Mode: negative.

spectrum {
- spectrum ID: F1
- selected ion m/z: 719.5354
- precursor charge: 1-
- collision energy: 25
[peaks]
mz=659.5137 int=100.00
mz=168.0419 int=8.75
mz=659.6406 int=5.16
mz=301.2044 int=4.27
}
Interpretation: sphingomyelin; SM 32:1;O2; C37H75N2O6P; [M+HCOO]-. Eluted at 7.2 min.
Fragment ions: 659.5137 = C36H72N2O6P-

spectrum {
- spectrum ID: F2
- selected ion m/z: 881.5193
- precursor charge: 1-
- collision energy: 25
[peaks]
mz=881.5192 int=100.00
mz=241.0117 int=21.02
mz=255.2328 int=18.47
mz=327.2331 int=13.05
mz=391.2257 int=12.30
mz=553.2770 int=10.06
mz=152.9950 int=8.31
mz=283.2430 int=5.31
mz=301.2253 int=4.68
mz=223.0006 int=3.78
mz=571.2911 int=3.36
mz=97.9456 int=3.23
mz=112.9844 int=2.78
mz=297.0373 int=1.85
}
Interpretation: [M-H]- of PI 16:0_22:6, C47H79O13P (rule-based lipid annotation). Double-bond positions are not determined. Eluted at 7.3 min.
Fragment ions: 881.5192 = C47H78O13P- precursor; 571.2911 = C32H43O9-; 553.2770 = C25H46O11P-; 391.2257 = C19H36O6P-; 327.2331 = C22H31O2-; 297.0373 = C9H14O9P-; 283.2430 = C21H31-; 255.2328 = C16H31O2-; 241.0117 = C6H10O8P-; 223.0006 = C6H8O7P-; 152.9950 = C3H6O5P-

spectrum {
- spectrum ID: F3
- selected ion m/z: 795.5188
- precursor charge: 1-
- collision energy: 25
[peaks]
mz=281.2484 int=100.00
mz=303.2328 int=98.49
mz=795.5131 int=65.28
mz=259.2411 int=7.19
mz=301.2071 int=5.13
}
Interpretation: The ion is C44H76O10P-. Eluted at 7.3 min.
Fragment ions: 795.5131 = C44H76O10P- precursor; 303.2328 = C20H31O2-; 281.2484 = C18H33O2-

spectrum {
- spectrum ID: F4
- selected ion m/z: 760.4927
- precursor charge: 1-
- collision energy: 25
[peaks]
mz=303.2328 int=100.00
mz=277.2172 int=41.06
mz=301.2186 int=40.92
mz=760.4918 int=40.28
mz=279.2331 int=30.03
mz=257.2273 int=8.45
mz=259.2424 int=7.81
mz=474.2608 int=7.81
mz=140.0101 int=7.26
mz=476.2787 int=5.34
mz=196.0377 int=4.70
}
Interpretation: PE 38:7, C43H72NO8P, [M-H]-; phosphatidylethanolamine by its class-specific fragments. Eluted at 7.3 min.
Fragment ions: 760.4918 = C43H71NO8P- precursor; 476.2787 = C23H43NO7P-; 474.2608 = C23H41NO7P-; 303.2328 = C20H31O2-; 279.2331 = C18H31O2-; 277.2172 = C18H29O2-; 259.2424 = C19H31-; 257.2273 = C19H29-; 196.0377 = C5H11NO5P-

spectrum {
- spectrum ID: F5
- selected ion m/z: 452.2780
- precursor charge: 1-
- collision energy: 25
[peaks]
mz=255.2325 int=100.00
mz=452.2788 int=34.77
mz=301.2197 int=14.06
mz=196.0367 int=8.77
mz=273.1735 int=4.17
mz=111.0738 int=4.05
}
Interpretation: LPE 16:0, C21H44NO7P, [M-H]-; lysophosphatidylethanolamine by its class-specific fragments. Eluted at 7.3 min.
Fragment ions: 452.2788 = C21H43NO7P- precursor; 255.2325 = C16H31O2-

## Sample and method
Mass spectrometer: Thermo Q Exactive Plus Orbitrap
Run details: method: negative mode, reversed phase C18; run type: pooled QC; chromatography: Reversed phase; ACQUITY UPLC CSH C18 (100 x 2.1mm,1.7um); material: Liver
Data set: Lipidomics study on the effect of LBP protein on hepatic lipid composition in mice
